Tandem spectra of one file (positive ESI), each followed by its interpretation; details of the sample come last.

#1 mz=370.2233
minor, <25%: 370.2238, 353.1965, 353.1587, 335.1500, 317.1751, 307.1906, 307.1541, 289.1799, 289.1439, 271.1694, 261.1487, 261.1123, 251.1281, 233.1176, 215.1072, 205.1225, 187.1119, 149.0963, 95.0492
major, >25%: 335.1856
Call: Ion C19H32NO6+, likely [M+NH4]+ of C19H28O6; structure open. Elutes at 7.4 min.
Peaks: 95.0492 C6H7O+ | 149.0963 C10H13O+ | 187.1119 C13H15O+ (loss of C6H17NO5) | 205.1225 C13H17O2+ (loss of C6H15NO4) | 251.1281 C14H19O4+ (loss of C5H13NO2) | 289.1799 C18H25O3+ (loss of CH7NO3) | 307.1541 C17H23O5+ (loss of C2H9NO) | 307.1906 C18H27O4+ (loss of CH5NO2) | 317.1751 C19H25O4+ (loss of 2 H2O + NH3) | 335.1856 C19H27O5+ (loss of H2O + NH3) | 353.1965 C19H29O6+ (loss of NH3) | 370.2238 C19H32NO6+ precursor

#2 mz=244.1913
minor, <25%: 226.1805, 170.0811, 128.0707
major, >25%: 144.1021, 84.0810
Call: Ion formula C13H26NO3+; adduct and structure open. Elutes at 7.5 min.
Peaks: 84.0810 C5H10N+ (loss of C8H16O3) | 128.0707 C6H10NO2+ (loss of C7H16O) | 144.1021 C7H14NO2+ (loss of C6H12O) | 226.1805 C13H24NO2+ (loss of H2O)

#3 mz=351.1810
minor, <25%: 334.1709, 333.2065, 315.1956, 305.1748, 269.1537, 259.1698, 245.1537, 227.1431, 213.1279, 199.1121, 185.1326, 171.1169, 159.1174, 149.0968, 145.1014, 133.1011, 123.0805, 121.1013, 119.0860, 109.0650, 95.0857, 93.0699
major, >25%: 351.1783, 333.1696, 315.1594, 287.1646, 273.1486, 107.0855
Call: Unknown. Elutes at 7.5 min.

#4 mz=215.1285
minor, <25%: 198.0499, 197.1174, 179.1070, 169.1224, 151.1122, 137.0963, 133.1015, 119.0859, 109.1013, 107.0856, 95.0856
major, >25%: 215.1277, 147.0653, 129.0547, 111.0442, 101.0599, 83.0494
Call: Ion formula C11H19O4+; adduct and structure open. Elutes at 7.5 min.
Peaks: 83.0494 C5H7O+ (loss of C6H12O3) | 95.0856 C7H11+ (loss of C4H8O4) | 101.0599 C5H9O2+ (loss of C6H10O2) | 111.0442 C6H7O2+ (loss of C5H12O2) | 129.0547 C6H9O3+ (loss of C5H10O) | 147.0653 C6H11O4+ (loss of C5H8) | 169.1224 C10H17O2+ (loss of CH2O2) | 179.1070 C11H15O2+ (loss of 2 H2O) | 197.1174 C11H17O3+ (loss of H2O) | 215.1277 C11H19O4+ precursor

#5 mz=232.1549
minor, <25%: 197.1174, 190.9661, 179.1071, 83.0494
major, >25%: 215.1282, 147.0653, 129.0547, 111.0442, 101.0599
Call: Ion formula C11H22NO4+; adduct and structure open. Elutes at 7.5 min.
Peaks: 83.0494 C5H7O+ (loss of C6H15NO3) | 101.0599 C5H9O2+ (loss of C6H13NO2) | 111.0442 C6H7O2+ (loss of C5H15NO2) | 129.0547 C6H9O3+ (loss of C5H13NO) | 147.0653 C6H11O4+ (loss of C5H11N) | 197.1174 C11H17O3+ (loss of H2O + NH3) | 215.1282 C11H19O4+ (loss of NH3)

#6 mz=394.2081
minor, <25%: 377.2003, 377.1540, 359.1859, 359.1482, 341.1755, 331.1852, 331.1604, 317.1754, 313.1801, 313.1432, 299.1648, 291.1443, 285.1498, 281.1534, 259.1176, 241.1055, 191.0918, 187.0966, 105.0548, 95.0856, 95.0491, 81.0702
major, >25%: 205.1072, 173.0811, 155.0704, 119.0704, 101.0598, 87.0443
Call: Ion C17H32NO9+, likely [M+NH4]+ of C17H28O9; structure open. Elutes at 7.5 min.
Peaks: 87.0443 C4H7O2+ | 101.0598 C5H9O2+ | 105.0548 C4H9O3+ | 119.0704 C5H11O3+ | 155.0704 C8H11O3+ | 173.0811 C8H13O4+ | 187.0966 C9H15O4+ | 191.0918 C8H15O5+ | 205.1072 C9H17O5+ (loss of C8H15NO4) | 259.1176 C12H19O6+ (loss of C5H13NO3) | 291.1443 C13H23O7+ (loss of C4H9NO2)

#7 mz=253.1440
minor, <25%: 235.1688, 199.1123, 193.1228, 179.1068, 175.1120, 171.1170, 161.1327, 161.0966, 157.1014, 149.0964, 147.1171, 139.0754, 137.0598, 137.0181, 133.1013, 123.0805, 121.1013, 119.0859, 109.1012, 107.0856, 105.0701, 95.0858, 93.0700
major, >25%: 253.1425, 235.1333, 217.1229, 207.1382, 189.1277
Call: Ion C14H21O4+, likely [M+H]+ of C14H20O4; structure open. Elutes at 7.5 min.
Peaks: 93.0700 C7H9+ (loss of C7H12O4) | 95.0858 C7H11+ (loss of C7H10O4) | 105.0701 C8H9+ (loss of C6H12O4) | 107.0856 C8H11+ (loss of C6H10O4) | 109.1012 C8H13+ (loss of C6H8O4) | 119.0859 C9H11+ (loss of C5H10O4) | 121.1013 C9H13+ (loss of C5H8O4) | 123.0805 C8H11O+ (loss of C6H10O3) | 133.1013 C10H13+ (loss of C4H8O4) | 137.0598 C8H9O2+ (loss of C6H12O2) | 139.0754 C8H11O2+ (loss of C6H10O2) | 147.1171 C11H15+ (loss of C3H6O4) | 149.0964 C10H13O+ (loss of C4H8O3) | 157.1014 C12H13+ (loss of C2H8O4) | 161.0966 C11H13O+ (loss of C3H8O3) | 161.1327 C12H17+ (loss of C2H4O4) | 171.1170 C13H15+ (loss of CH6O4) | 175.1120 C12H15O+ (loss of C2H6O3) | 179.1068 C11H15O2+ (loss of C3H6O2) | 189.1277 C13H17O+ (loss of CH2O2 + H2O) | 193.1228 C12H17O2+ (loss of C2H4O2) | 199.1123 C14H15O+ (loss of 3 H2O) | 207.1382 C13H19O2+ (loss of CH2O2) | 217.1229 C14H17O2+ (loss of 2 H2O) | 235.1333 C14H19O3+ (loss of H2O) | 253.1425 C14H21O4+ precursor

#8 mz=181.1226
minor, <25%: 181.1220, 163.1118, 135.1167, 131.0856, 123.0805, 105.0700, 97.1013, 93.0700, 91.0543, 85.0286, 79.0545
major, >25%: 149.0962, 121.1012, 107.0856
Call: Ion formula C11H17O2+; adduct and structure open. Elutes at 7.6 min.
Peaks: 79.0545 C6H7+ (loss of C5H10O2) | 85.0286 C4H5O2+ (loss of C7H12) | 93.0700 C7H9+ (loss of C4H8O2) | 105.0700 C8H9+ (loss of C3H8O2) | 107.0856 C8H11+ (loss of C3H6O2) | 121.1012 C9H13+ (loss of C2H4O2) | 131.0856 C10H11+ (loss of CH6O2) | 149.0962 C10H13O+ (loss of CH4O) | 181.1220 C11H17O2+ precursor

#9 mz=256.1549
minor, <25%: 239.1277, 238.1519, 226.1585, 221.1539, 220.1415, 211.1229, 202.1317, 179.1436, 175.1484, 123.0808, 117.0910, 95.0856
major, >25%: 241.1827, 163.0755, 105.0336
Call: Ion C13H22NO4+, likely [M+NH4]+ of C13H18O4; structure open. Class: Benzene and substituted derivatives. Elutes at 7.6 min.
Chance of each structure for C13H18O4 [M+NH4]+: 1-(2-hydroxypropoxy)propan-2-yl benzoate, CC(O)COCC(C)OC(=O)c1ccccc1 (8%) | 2-(2-hydroxypropoxy)propyl benzoate, CC(O)COC(C)COC(=O)c1ccccc1 (5%) | 3-(3-hydroxypropoxy)propyl benzoate, O=C(OCCCOCCCO)c1ccccc1 (4%) | not listed (83%)
Peaks: 95.0856 C7H11+ (loss of C6H11NO4) | 105.0336 C7H5O+ (loss of C6H17NO3) | 117.0910 C6H13O2+ (loss of C7H9NO2) | 163.0755 C10H11O2+ (loss of C3H11NO2) | 239.1277 C13H19O4+ (loss of NH3)

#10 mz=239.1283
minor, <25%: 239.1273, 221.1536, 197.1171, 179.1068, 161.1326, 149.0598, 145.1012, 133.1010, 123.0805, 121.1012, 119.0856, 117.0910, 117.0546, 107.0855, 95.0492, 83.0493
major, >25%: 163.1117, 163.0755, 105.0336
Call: Ion formula C13H19O4+; adduct and structure open. Class: Benzene and substituted derivatives. Elutes at 7.6 min.
Peaks: 95.0492 C6H7O+ (loss of C7H12O3) | 105.0336 C7H5O+ (loss of C6H14O3) | 117.0546 C5H9O3+ (loss of C8H10O) | 121.1012 C9H13+ (loss of C4H6O4) | 123.0805 C8H11O+ (loss of C5H8O3) | 145.1012 C11H13+ (loss of C2H6O4) | 149.0598 C9H9O2+ (loss of C4H10O2) | 163.0755 C10H11O2+ (loss of C3H8O2) | 163.1117 C11H15O+ (loss of C2H4O3) | 179.1068 C11H15O2+ (loss of C2H4O2) | 197.1171 C11H17O3+ (loss of C2H2O) | 239.1273 C13H19O4+ precursor

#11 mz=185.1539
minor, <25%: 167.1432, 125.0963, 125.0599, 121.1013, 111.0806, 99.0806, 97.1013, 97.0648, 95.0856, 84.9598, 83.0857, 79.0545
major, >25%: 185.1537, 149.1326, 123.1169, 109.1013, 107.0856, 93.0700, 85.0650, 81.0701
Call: Ion C11H21O2+, likely [M+H]+ of C11H20O2; structure open. Elutes at 7.6 min.
Peaks: 79.0545 C6H7+ (loss of C5H14O2) | 81.0701 C6H9+ (loss of C5H12O2) | 83.0857 C6H11+ (loss of C5H10O2) | 85.0650 C5H9O+ (loss of C6H12O) | 93.0700 C7H9+ (loss of C4H12O2) | 95.0856 C7H11+ (loss of C4H10O2) | 97.0648 C6H9O+ (loss of C5H12O) | 97.1013 C7H13+ (loss of C4H8O2) | 107.0856 C8H11+ (loss of C3H10O2) | 109.1013 C8H13+ (loss of C3H8O2) | 111.0806 C7H11O+ (loss of C4H10O) | 121.1013 C9H13+ (loss of C2H8O2) | 123.1169 C9H15+ (loss of C2H6O2) | 125.0963 C8H13O+ (loss of C3H8O) | 149.1326 C11H17+ (loss of 2 H2O) | 167.1432 C11H19O+ (loss of H2O) | 185.1537 C11H21O2+ precursor

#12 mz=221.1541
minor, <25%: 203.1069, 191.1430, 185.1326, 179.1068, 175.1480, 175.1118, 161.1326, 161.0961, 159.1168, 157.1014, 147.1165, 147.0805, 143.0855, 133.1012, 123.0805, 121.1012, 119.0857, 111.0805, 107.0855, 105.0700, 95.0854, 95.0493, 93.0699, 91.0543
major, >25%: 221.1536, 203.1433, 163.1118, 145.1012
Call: Ion formula C14H21O2+; adduct and structure open. Elutes at 7.6 min.
Peaks: 91.0543 C7H7+ (loss of C7H14O2) | 93.0699 C7H9+ (loss of C7H12O2) | 95.0493 C6H7O+ (loss of C8H14O) | 95.0854 C7H11+ (loss of C7H10O2) | 105.0700 C8H9+ (loss of C6H12O2) | 107.0855 C8H11+ (loss of C6H10O2) | 111.0805 C7H11O+ (loss of C7H10O) | 119.0857 C9H11+ (loss of C5H10O2) | 121.1012 C9H13+ (loss of C5H8O2) | 123.0805 C8H11O+ (loss of C6H10O) | 133.1012 C10H13+ (loss of C4H8O2) | 143.0855 C11H11+ (loss of C3H10O2) | 145.1012 C11H13+ (loss of C3H8O2) | 147.0805 C10H11O+ (loss of C4H10O) | 147.1165 C11H15+ (loss of C3H6O2) | 157.1014 C12H13+ (loss of C2H8O2) | 159.1168 C12H15+ (loss of C2H6O2) | 161.0961 C11H13O+ (loss of C3H8O) | 161.1326 C12H17+ (loss of C2H4O2) | 163.1118 C11H15O+ (loss of C3H6O) | 175.1118 C12H15O+ (loss of C2H6O) | 175.1480 C13H19+ (loss of CH2O2) | 179.1068 C11H15O2+ (loss of C3H6) | 185.1326 C14H17+ (loss of 2 H2O) | 191.1430 C13H19O+ (loss of CH2O) | 203.1433 C14H19O+ (loss of H2O) | 221.1536 C14H21O2+ precursor

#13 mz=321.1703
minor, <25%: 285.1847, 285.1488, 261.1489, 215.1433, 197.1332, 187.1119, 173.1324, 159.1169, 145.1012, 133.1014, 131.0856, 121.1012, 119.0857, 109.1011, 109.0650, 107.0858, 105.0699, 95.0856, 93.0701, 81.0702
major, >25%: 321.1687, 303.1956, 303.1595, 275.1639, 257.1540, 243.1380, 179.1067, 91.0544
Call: Ion formula C18H25O5+; adduct and structure open. Elutes at 7.6 min.
Peaks: 81.0702 C6H9+ | 91.0544 C7H7+ | 93.0701 C7H9+ | 95.0856 C7H11+ | 105.0699 C8H9+ | 107.0858 C8H11+ | 109.0650 C7H9O+ | 109.1011 C8H13+ | 119.0857 C9H11+ | 121.1012 C9H13+ | 131.0856 C10H11+ (loss of C8H14O5) | 133.1014 C10H13+ (loss of C8H12O5) | 145.1012 C11H13+ (loss of C7H12O5) | 159.1169 C12H15+ (loss of C6H10O5) | 173.1324 C13H17+ (loss of C5H8O5) | 179.1067 C11H15O2+ (loss of C7H10O3) | 187.1119 C13H15O+ (loss of C5H10O4) | 197.1332 C15H17+ (loss of C3H8O5) | 215.1433 C15H19O+ (loss of C3H6O4) | 243.1380 C16H19O2+ (loss of C2H6O3) | 257.1540 C17H21O2+ (loss of CH2O2 + H2O) | 261.1489 C16H21O3+ (loss of C2H4O2) | 275.1639 C17H23O3+ (loss of CH2O2) | 285.1488 C18H21O3+ (loss of 2 H2O) | 303.1595 C18H23O4+ (loss of H2O) | 321.1687 C18H25O5+ precursor

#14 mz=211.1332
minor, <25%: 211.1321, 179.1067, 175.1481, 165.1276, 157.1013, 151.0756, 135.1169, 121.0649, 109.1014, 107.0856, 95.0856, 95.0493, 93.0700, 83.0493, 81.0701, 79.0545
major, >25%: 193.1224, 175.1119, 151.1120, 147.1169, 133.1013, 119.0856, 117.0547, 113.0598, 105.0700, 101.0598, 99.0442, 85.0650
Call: Ion formula C12H19O3+; adduct and structure open. Elutes at 7.6 min.
Peaks: 79.0545 C6H7+ (loss of C6H12O3) | 81.0701 C6H9+ (loss of C6H10O3) | 83.0493 C5H7O+ (loss of C7H12O2) | 85.0650 C5H9O+ (loss of C7H10O2) | 93.0700 C7H9+ (loss of C5H10O3) | 95.0493 C6H7O+ (loss of C6H12O2) | 95.0856 C7H11+ (loss of C5H8O3) | 99.0442 C5H7O2+ (loss of C7H12O) | 101.0598 C5H9O2+ (loss of C7H10O) | 105.0700 C8H9+ (loss of C4H10O3) | 107.0856 C8H11+ (loss of C4H8O3) | 109.1014 C8H13+ (loss of C4H6O3) | 113.0598 C6H9O2+ (loss of C6H10O) | 117.0547 C5H9O3+ (loss of C7H10) | 119.0856 C9H11+ (loss of C3H8O3) | 121.0649 C8H9O+ (loss of C4H10O2) | 133.1013 C10H13+ (loss of C2H6O3) | 135.1169 C10H15+ (loss of C2H4O3) | 147.1169 C11H15+ (loss of CH2O2 + H2O) | 151.0756 C9H11O2+ (loss of C3H8O) | 151.1120 C10H15O+ (loss of C2H4O2) | 157.1013 C12H13+ (loss of 3 H2O) | 165.1276 C11H17O+ (loss of CH2O2) | 175.1119 C12H15O+ (loss of 2 H2O) | 179.1067 C11H15O2+ (loss of CH4O) | 193.1224 C12H17O2+ (loss of H2O) | 211.1321 C12H19O3+ precursor

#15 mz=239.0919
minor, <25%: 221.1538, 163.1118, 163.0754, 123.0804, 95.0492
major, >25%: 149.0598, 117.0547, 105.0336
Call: Ion C12H15O5+, likely [M+H]+ of C12H14O5; structure open. Class: Benzene and substituted derivatives. Elutes at 7.6 min.
Peaks: 95.0492 C6H7O+ (loss of C6H8O4) | 105.0336 C7H5O+ (loss of C5H10O4) | 117.0547 C5H9O3+ (loss of C7H6O2) | 123.0804 C8H11O+ (loss of C4H4O4) | 149.0598 C9H9O2+ (loss of C3H6O3) | 163.0754 C10H11O2+ (loss of C2H4O3)

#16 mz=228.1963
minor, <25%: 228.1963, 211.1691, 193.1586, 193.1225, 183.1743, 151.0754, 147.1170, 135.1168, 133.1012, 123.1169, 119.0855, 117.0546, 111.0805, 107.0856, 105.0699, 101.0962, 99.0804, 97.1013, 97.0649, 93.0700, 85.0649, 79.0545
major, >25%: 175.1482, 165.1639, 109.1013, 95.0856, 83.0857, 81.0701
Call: Ion formula C13H26NO2+; adduct and structure open. Elutes at 7.7 min.
Peaks: 79.0545 C6H7+ (loss of C7H19NO2) | 81.0701 C6H9+ (loss of C7H17NO2) | 83.0857 C6H11+ (loss of C7H15NO2) | 85.0649 C5H9O+ (loss of C8H17NO) | 93.0700 C7H9+ (loss of C6H17NO2) | 95.0856 C7H11+ (loss of C6H15NO2) | 97.0649 C6H9O+ (loss of C7H17NO) | 97.1013 C7H13+ (loss of C6H13NO2) | 101.0962 C6H13O+ (loss of C7H13NO) | 105.0699 C8H9+ (loss of C5H17NO2) | 107.0856 C8H11+ (loss of C5H15NO2) | 109.1013 C8H13+ (loss of C5H13NO2) | 111.0805 C7H11O+ (loss of C6H15NO) | 119.0855 C9H11+ (loss of C4H15NO2) | 123.1169 C9H15+ (loss of C4H11NO2) | 133.1012 C10H13+ (loss of C3H13NO2) | 135.1168 C10H15+ (loss of C3H11NO2) | 147.1170 C11H15+ (loss of C2H11NO2) | 165.1639 C12H21+ (loss of CH5NO2) | 175.1482 C13H19+ (loss of 2 H2O + NH3) | 183.1743 C12H23O+ (loss of CH3NO) | 193.1586 C13H21O+ (loss of H2O + NH3) | 211.1691 C13H23O2+ (loss of NH3) | 228.1963 C13H26NO2+ precursor

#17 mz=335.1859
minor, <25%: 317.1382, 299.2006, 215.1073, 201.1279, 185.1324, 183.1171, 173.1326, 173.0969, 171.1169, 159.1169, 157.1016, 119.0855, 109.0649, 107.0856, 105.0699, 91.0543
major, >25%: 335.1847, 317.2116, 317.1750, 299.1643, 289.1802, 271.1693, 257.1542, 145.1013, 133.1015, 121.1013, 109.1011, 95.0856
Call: Ion formula C19H27O5+; adduct and structure open. Elutes at 7.7 min.
Peaks: 91.0543 C7H7+ | 95.0856 C7H11+ | 105.0699 C8H9+ | 107.0856 C8H11+ | 109.0649 C7H9O+ | 109.1011 C8H13+ | 119.0855 C9H11+ | 121.1013 C9H13+ | 133.1015 C10H13+ | 145.1013 C11H13+ (loss of C8H14O5) | 157.1016 C12H13+ (loss of C7H14O5) | 159.1169 C12H15+ (loss of C7H12O5) | 171.1169 C13H15+ (loss of C6H12O5) | 173.0969 C12H13O+ (loss of C7H14O4) | 173.1326 C13H17+ (loss of C6H10O5) | 183.1171 C14H15+ (loss of C5H12O5) | 185.1324 C14H17+ (loss of C5H10O5) | 201.1279 C14H17O+ (loss of C5H10O4) | 215.1073 C14H15O2+ (loss of C5H12O3) | 257.1542 C17H21O2+ (loss of C2H6O3) | 271.1693 C18H23O2+ (loss of CH2O2 + H2O) | 289.1802 C18H25O3+ (loss of CH2O2) | 299.1643 C19H23O3+ (loss of 2 H2O) | 317.1750 C19H25O4+ (loss of H2O) | 335.1847 C19H27O5+ precursor

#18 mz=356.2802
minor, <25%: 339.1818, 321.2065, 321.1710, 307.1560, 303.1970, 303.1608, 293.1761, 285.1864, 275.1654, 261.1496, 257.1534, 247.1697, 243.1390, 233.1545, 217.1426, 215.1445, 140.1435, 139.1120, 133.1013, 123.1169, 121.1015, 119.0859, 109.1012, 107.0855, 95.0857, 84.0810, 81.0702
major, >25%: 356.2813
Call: Ion C20H38NO4+, likely [M+H]+ of C20H37NO4; structure open. Class: Fatty Acyls. Elutes at 7.7 min.
Peaks: 81.0702 C6H9+ | 84.0810 C5H10N+ | 95.0857 C7H11+ | 107.0855 C8H11+ | 109.1012 C8H13+ | 119.0859 C9H11+ | 121.1015 C9H13+ | 123.1169 C9H15+ | 133.1013 C10H13+ | 139.1120 C9H15O+ | 140.1435 C9H18N+ | 356.2813 C20H38NO4+ precursor

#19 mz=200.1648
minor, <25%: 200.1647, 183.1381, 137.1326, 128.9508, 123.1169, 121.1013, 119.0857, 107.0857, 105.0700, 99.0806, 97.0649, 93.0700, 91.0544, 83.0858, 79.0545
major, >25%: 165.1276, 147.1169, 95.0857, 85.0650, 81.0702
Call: Ion formula C11H22NO2+; adduct and structure open. Elutes at 7.7 min.
Peaks: 79.0545 C6H7+ (loss of C5H15NO2) | 81.0702 C6H9+ (loss of C5H13NO2) | 83.0858 C6H11+ (loss of C5H11NO2) | 85.0650 C5H9O+ (loss of C6H13NO) | 91.0544 C7H7+ (loss of C4H15NO2) | 93.0700 C7H9+ (loss of C4H13NO2) | 95.0857 C7H11+ (loss of C4H11NO2) | 97.0649 C6H9O+ (loss of C5H13NO) | 99.0806 C6H11O+ (loss of C5H11NO) | 105.0700 C8H9+ (loss of C3H13NO2) | 107.0857 C8H11+ (loss of C3H11NO2) | 119.0857 C9H11+ (loss of C2H11NO2) | 121.1013 C9H13+ (loss of C2H9NO2) | 123.1169 C9H15+ (loss of C2H7NO2) | 137.1326 C10H17+ (loss of CH5NO2) | 147.1169 C11H15+ (loss of 2 H2O + NH3) | 165.1276 C11H17O+ (loss of H2O + NH3) | 183.1381 C11H19O2+ (loss of NH3) | 200.1647 C11H22NO2+ precursor

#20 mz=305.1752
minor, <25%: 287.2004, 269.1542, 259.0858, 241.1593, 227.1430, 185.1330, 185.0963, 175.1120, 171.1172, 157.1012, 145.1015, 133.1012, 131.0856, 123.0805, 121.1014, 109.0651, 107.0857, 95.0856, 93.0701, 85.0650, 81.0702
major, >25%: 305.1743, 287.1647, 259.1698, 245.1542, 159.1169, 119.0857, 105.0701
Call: Ion formula C18H25O4+; adduct and structure open. Elutes at 7.7 min.
Chance of each structure for C18H24O4 [M+H]+: C=C1CCC(C2CC(=O)OC2=O)C(=O)CCC2C1CC2(C)C (15%) | not listed (85%)
Peaks: 81.0702 C6H9+ | 85.0650 C5H9O+ | 93.0701 C7H9+ | 95.0856 C7H11+ | 105.0701 C8H9+ | 107.0857 C8H11+ (loss of C10H14O4) | 109.0651 C7H9O+ (loss of C11H16O3) | 119.0857 C9H11+ (loss of C9H14O4) | 121.1014 C9H13+ (loss of C9H12O4) | 123.0805 C8H11O+ (loss of C10H14O3) | 131.0856 C10H11+ (loss of C8H14O4) | 133.1012 C10H13+ (loss of C8H12O4) | 145.1015 C11H13+ (loss of C7H12O4) | 157.1012 C12H13+ (loss of C6H12O4) | 159.1169 C12H15+ (loss of C6H10O4) | 171.1172 C13H15+ (loss of C5H10O4) | 175.1120 C12H15O+ (loss of C6H10O3) | 185.0963 C13H13O+ (loss of C5H12O3) | 185.1330 C14H17+ (loss of C4H8O4) | 227.1430 C16H19O+ (loss of C2H6O3) | 241.1593 C17H21O+ (loss of CH2O2 + H2O) | 245.1542 C16H21O2+ (loss of C2H4O2) | 259.1698 C17H23O2+ (loss of CH2O2) | 269.1542 C18H21O2+ (loss of 2 H2O) | 287.1647 C18H23O3+ (loss of H2O) | 305.1743 C18H25O4+ precursor

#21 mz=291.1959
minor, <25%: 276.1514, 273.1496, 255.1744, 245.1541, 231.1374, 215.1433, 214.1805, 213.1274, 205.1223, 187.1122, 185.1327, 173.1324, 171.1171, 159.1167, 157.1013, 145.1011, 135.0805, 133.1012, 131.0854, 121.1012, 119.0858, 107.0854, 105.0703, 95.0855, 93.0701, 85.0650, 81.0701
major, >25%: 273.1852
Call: Ion formula C18H27O3+; adduct and structure open. Elutes at 7.7 min.
Peaks: 81.0701 C6H9+ | 85.0650 C5H9O+ | 93.0701 C7H9+ (loss of C11H18O3) | 95.0855 C7H11+ (loss of C11H16O3) | 105.0703 C8H9+ (loss of C10H18O3) | 107.0854 C8H11+ (loss of C10H16O3) | 119.0858 C9H11+ (loss of C9H16O3) | 121.1012 C9H13+ (loss of C9H14O3) | 131.0854 C10H11+ (loss of C8H16O3) | 133.1012 C10H13+ (loss of C8H14O3) | 135.0805 C9H11O+ (loss of C9H16O2) | 145.1011 C11H13+ (loss of C7H14O3) | 157.1013 C12H13+ (loss of C6H14O3) | 159.1167 C12H15+ (loss of C6H12O3) | 171.1171 C13H15+ (loss of C5H12O3) | 173.1324 C13H17+ (loss of C5H10O3) | 185.1327 C14H17+ (loss of C4H10O3) | 187.1122 C13H15O+ (loss of C5H12O2) | 205.1223 C13H17O2+ (loss of C5H10O) | 213.1274 C15H17O+ (loss of C3H10O2) | 215.1433 C15H19O+ (loss of C3H8O2) | 231.1374 C15H19O2+ (loss of C3H8O) | 245.1541 C16H21O2+ (loss of C2H6O) | 255.1744 C18H23O+ (loss of 2 H2O) | 273.1852 C18H25O2+ (loss of H2O)

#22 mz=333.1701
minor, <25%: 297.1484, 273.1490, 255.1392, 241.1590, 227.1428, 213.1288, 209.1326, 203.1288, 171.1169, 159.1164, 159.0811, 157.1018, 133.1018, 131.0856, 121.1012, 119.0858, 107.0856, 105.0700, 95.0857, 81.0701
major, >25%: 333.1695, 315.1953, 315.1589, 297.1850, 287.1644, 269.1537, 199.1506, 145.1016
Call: Ion formula C19H25O5+; adduct and structure open. Elutes at 7.7 min.
Peaks: 81.0701 C6H9+ | 95.0857 C7H11+ | 105.0700 C8H9+ | 107.0856 C8H11+ | 119.0858 C9H11+ | 121.1012 C9H13+ | 131.0856 C10H11+ | 133.1018 C10H13+ | 145.1016 C11H13+ (loss of C8H12O5) | 157.1018 C12H13+ (loss of C7H12O5) | 159.0811 C11H11O+ (loss of C8H14O4) | 159.1164 C12H15+ (loss of C7H10O5) | 171.1169 C13H15+ (loss of C6H10O5) | 203.1288 C10H19O4+ (loss of C9H6O) | 209.1326 C16H17+ (loss of C3H8O5) | 227.1428 C16H19O+ (loss of C3H6O4) | 241.1590 C17H21O+ (loss of C2H4O4) | 255.1392 C17H19O2+ (loss of C2H6O3) | 269.1537 C18H21O2+ (loss of CH2O2 + H2O) | 273.1490 C17H21O3+ (loss of C2H4O2) | 287.1644 C18H23O3+ (loss of CH2O2) | 297.1484 C19H21O3+ (loss of 2 H2O) | 315.1589 C19H23O4+ (loss of H2O) | 333.1695 C19H25O5+ precursor

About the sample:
Source given for the study: environmental samples
Instrument: Q Exactive
Preparation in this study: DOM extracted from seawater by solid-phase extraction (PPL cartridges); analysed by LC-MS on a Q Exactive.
Run details: material: coral reef seawater dissolved organic matter; method: Q Exactive LC-MS; setting: coral reef; extract: solid-phase extraction (PPL)
Study: DOM - Curacao Coral Reef
Accession: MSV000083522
